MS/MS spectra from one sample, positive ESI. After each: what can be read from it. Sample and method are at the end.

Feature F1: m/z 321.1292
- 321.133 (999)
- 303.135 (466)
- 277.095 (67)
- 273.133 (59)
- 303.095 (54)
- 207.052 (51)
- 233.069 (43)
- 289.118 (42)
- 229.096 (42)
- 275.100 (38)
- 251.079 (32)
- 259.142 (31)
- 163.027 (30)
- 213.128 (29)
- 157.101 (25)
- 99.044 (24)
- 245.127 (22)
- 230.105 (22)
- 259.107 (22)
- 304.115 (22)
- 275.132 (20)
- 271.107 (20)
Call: No confident match or formula. Observed at 2.7 min.

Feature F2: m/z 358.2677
- 358.268 (999) <precursor>
- 114.091 (373) <C6H12NO+>
- 100.111 (353) <C6H14N+>
- 209.163 (116) <C12H21N2O+ (C6H15NO3 lost)>
- 227.174 (75) <C12H23N2O2+ (C6H13NO2 lost)>
- 340.257 (54) <C18H34N3O3+ (H2O lost)>
- 242.137 (25) <C12H20NO4+ (C6H16N2 lost)>
- 322.248 (25) <C18H32N3O2+ (2 H2O lost)>
- 117.138 (21) <C6H17N2+>
- 135.080 (20) <C9H11O+>
- 213.195 (20) <C12H25N2O+ (C6H11NO3 lost)>
- 199.095 (17) <C10H15O4+ (C8H21N3 lost)>
- 83.085 (14)
- 181.085 (14)
- 323.111 (13)
- 163.074 (13)
- 322.089 (12)
- 142.122 (11)
- 340.099 (11)
- 115.075 (9)
- 206.117 (9)
- 305.099 (9)
Call: Likely formula C18H35N3O4 ([M+H]+, ion C18H36N3O4+). Class: Fatty Acyls. Observed at 2.7 min.
Chance of each structure for C18H35N3O4 [M+H]+: 6% 6-[6-(6-aminohexanoylamino)hexanoylamino]hexanoic acid, NCCCCCC(=O)NCCCCCC(=O)NCCCCCC(=O)O | 5% NCCCCCCNC(=O)CCCCC(=O)NCCCCCC(=O)O (in silico) | 89% none of these

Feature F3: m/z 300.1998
- 89.059 (999) <C4H9O2+ from *CCOCCO>
- 133.085 (616) <C6H13O3+ from *CCOCCOCCO>
- 283.173 (513) <C12H27O7+ (NH3 lost)>
- 177.111 (173)
- 232.072 (76)
- 127.075 (47) <C7H11O2+ (C5H19NO5 lost)>
- 195.122 (34)
- 239.148 (32)
- 107.070 (29)
- 282.095 (24)
- 180.137 (23)
- 87.044 (22)
- 109.064 (18)
- 236.091 (18)
- 232.173 (17)
- 85.064 (16)
- 181.145 (16)
- 151.096 (15)
- 282.133 (14)
- 254.101 (13)
- 216.158 (12)
- 283.082 (12)
Call: Best structure, with high confidence: Hexaethylene glycol, OCCOCCOCCOCCOCCOCCO (C12H26O7, [M+NH4]+). Class: Organooxygen compounds. Observed at 2.8 min.
Chance of each structure for C12H26O7 [M+NH4]+: 94% Hexaethylene glycol, OCCOCCOCCOCCOCCOCCO | 6% none of these

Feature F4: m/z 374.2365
- 89.059 (999) <C4H9O2+>
- 133.085 (619) <C6H13O3+>
- 357.210 (552) <C15H33O9+ (NH3 lost)>
- 101.059 (347) <C5H9O2+>
- 145.085 (251) <C7H13O3+>
- 195.121 (164) <C8H19O5+ (C7H17NO4 lost)>
- 177.111 (140) <C8H17O4+ (C7H19NO5 lost)>
- 151.096 (100) <C6H15O4+>
- 86.096 (84)
- 374.232 (83) <precursor>
- 207.121 (78)
- 163.096 (76) <C7H15O4+>
- 87.044 (72) <C4H7O2+>
- 107.069 (71) <C4H11O3+>
- 251.147 (61)
- 339.104 (53)
- 269.158 (37)
- 293.100 (37)
- 321.094 (33)
- 189.111 (31)
- 275.089 (29)
- 99.043 (28)
Call: Likely formula C15H32O9 ([M+NH4]+, ion C15H36NO9+). Class: Glycerolipids. Observed at 2.8 min.

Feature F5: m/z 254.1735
- 254.173 (999) <precursor>
- 218.153 (159) <C14H20NO+ (2 H2O lost)>
- 236.163 (136) <C14H22NO2+ (H2O lost)>
- 114.091 (37) <C6H12NO+ (C8H12O2 lost)>
- 117.054 (23) <C5H9O3+ (C9H15N lost)>
- 96.080 (17) <C6H10N+ (C8H14O3 lost)>
- 89.059 (16)
- 152.106 (15) <C9H14NO+ (C5H10O2 lost)>
- 208.168 (13) <C13H22NO+ (CH2O2 lost)>
- 194.153 (13) <C12H20NO+ (C2H4O2 lost)>
- 105.069 (13) <C8H9+ (C6H15NO3 lost)>
- 95.085 (13) <C7H11+ (C7H13NO3 lost)>
- 140.106 (11) <C8H14NO+ (C6H10O2 lost)>
- 236.089 (10)
- 93.069 (10) <C7H9+ (C7H15NO3 lost)>
- 107.085 (9) <C8H11+ (C6H13NO3 lost)>
- 190.121 (9) <C12H16NO+ (C2H8O2 lost)>
- 208.095 (9)
- 94.065 (8) <C6H8N+ (C8H16O3 lost)>
- 81.070 (8) <C6H9+ (C8H15NO3 lost)>
- 164.106 (8) <C10H14NO+ (C4H10O2 lost)>
- 200.143 (8) <C14H18N+ (3 H2O lost)>
Call: Likely formula C14H23NO3 ([M+H]+, ion C14H24NO3+). Observed at 2.8 min.

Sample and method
Source given for the study: environmental samples
Acquired on: Q Exactive
Setting: BEAST 2018 mesocosm experiment
Extract: PPL solid-phase extraction
Bloom: 3
Material: seawater dissolved organic matter
Title: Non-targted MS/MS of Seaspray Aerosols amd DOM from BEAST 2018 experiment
